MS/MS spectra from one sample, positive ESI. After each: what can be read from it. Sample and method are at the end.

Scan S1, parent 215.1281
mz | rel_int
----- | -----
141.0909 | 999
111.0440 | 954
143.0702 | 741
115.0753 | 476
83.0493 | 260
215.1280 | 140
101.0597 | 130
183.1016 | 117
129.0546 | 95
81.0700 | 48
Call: Ion formula C11H19O4+; adduct and structure open. tR 450 s.

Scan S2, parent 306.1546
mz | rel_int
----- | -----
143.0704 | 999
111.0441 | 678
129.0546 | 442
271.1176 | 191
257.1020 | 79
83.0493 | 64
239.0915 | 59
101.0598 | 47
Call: Ion formula C13H24NO7+; adduct and structure open. tR 450 s.

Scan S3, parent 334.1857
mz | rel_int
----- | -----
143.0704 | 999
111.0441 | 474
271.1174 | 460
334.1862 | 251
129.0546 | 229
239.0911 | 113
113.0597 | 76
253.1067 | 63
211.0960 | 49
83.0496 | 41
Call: Likely formula C15H24O7 ([M+NH4]+, ion C15H28NO7+). tR 451 s.

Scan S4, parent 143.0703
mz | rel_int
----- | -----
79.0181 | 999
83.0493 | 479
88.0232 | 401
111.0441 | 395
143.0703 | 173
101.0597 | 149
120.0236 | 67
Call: Ion formula C7H11O3+; adduct and structure open. tR 452 s.
Possible structures for C7H10O3 [M+H]+ (probability): 13% 4,4-dimethoxycyclopent-2-en-1-one, COC1(OC)C=CC(=O)C1; 11% 3,4-dimethoxycyclopent-2-en-1-one, COC1=CC(=O)CC1OC; 3% 3,5-dimethoxycyclopent-2-en-1-one, COC1=CC(=O)C(OC)C1; 73% other

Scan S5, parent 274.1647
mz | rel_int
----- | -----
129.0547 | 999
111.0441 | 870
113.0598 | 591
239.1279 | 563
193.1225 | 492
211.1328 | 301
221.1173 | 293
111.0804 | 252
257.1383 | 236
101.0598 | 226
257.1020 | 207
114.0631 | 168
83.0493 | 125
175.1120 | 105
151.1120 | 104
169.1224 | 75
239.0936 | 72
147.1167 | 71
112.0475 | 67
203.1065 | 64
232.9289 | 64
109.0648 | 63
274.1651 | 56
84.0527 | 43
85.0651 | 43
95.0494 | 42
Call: Tentative composition C13H24NO5+. tR 452 s.

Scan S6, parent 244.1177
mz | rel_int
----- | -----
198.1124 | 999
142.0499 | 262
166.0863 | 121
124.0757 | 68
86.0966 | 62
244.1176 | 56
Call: Ion formula C11H18NO5+; adduct and structure open. Likely class: Carboxylic acids and derivatives. tR 453 s.
Possible structures for C11H19NO6 [M+H-H2O]+ (probability): 19% Leucinopine, CC(C)CC(NC(CCC(=O)O)C(=O)O)C(=O)O; 81% other

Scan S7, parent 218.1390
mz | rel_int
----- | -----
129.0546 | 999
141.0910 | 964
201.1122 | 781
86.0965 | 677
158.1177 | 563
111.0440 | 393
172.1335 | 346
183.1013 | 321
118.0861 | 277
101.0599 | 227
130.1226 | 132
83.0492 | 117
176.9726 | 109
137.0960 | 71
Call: Ion formula C10H20NO4+; adduct and structure open. Likely class: Carboxylic acids and derivatives. tR 454 s.

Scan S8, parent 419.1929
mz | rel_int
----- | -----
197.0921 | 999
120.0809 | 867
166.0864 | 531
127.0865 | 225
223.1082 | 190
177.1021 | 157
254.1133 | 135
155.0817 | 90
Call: Likely formula C20H26N4O6 ([M+H]+, ion C20H27N4O6+). tR 455 s.

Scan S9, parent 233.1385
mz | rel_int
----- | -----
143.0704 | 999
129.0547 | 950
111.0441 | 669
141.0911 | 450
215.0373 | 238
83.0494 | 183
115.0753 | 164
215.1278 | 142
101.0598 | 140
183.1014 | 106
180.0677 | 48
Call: Likely formula C11H20O5 ([M+H]+, ion C11H21O5+). tR 455 s.

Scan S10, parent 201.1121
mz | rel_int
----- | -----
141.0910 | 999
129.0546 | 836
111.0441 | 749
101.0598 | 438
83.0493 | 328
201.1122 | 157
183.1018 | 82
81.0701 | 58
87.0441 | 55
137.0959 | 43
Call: Ion formula C10H17O4+; adduct and structure open. tR 455 s.

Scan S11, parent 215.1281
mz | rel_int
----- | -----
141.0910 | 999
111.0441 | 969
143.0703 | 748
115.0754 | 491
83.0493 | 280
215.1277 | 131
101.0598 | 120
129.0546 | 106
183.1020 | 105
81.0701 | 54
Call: Ion formula C11H19O4+; adduct and structure open. tR 456 s.

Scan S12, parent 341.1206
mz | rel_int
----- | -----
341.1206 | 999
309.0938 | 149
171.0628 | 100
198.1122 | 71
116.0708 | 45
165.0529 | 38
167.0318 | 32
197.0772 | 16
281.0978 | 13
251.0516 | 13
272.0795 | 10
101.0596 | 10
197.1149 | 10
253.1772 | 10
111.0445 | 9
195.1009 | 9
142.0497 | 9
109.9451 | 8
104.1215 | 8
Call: Ion formula C14H22NaO8+; adduct and structure open. tR 456 s.

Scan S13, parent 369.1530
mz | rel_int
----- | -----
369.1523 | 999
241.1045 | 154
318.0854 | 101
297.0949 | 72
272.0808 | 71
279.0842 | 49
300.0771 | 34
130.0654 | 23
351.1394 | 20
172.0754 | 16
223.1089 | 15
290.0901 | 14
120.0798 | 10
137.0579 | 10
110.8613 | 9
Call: Likely formula C16H26O8 ([M+Na]+, ion C16H26NaO8+). This ion alone may not settle the call. tR 458 s.

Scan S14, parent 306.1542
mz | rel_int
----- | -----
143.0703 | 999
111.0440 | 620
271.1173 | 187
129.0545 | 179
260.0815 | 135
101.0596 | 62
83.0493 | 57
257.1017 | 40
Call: Likely formula C13H20O7 ([M+NH4]+, ion C13H24NO7+). tR 458 s.

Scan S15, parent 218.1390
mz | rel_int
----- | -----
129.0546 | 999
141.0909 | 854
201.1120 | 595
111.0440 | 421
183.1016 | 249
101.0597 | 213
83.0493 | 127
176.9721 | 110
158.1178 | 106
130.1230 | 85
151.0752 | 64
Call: Ion formula C10H20NO4+; adduct and structure open. tR 459 s.

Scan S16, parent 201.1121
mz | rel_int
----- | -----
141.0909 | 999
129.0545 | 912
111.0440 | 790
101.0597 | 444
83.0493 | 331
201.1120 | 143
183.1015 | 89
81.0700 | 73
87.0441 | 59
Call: Ion formula C10H17O4+; adduct and structure open. tR 461 s.

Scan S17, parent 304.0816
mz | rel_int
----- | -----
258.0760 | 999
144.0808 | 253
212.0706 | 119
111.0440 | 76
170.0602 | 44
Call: Likely formula C15H13NO6 ([M+H]+, ion C15H14NO6+). tR 461 s.

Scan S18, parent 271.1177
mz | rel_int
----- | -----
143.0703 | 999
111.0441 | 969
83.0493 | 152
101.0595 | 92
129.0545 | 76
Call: Tentative composition C13H19O6+. tR 461 s.

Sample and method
Organism: Serratia plymuthica
MS platform: Q-Exactive
Preparation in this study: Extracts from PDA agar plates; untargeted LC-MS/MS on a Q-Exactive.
Treatment: monoculture
Medium: PDA agar
Study: Fusarium - Serratia Interaction
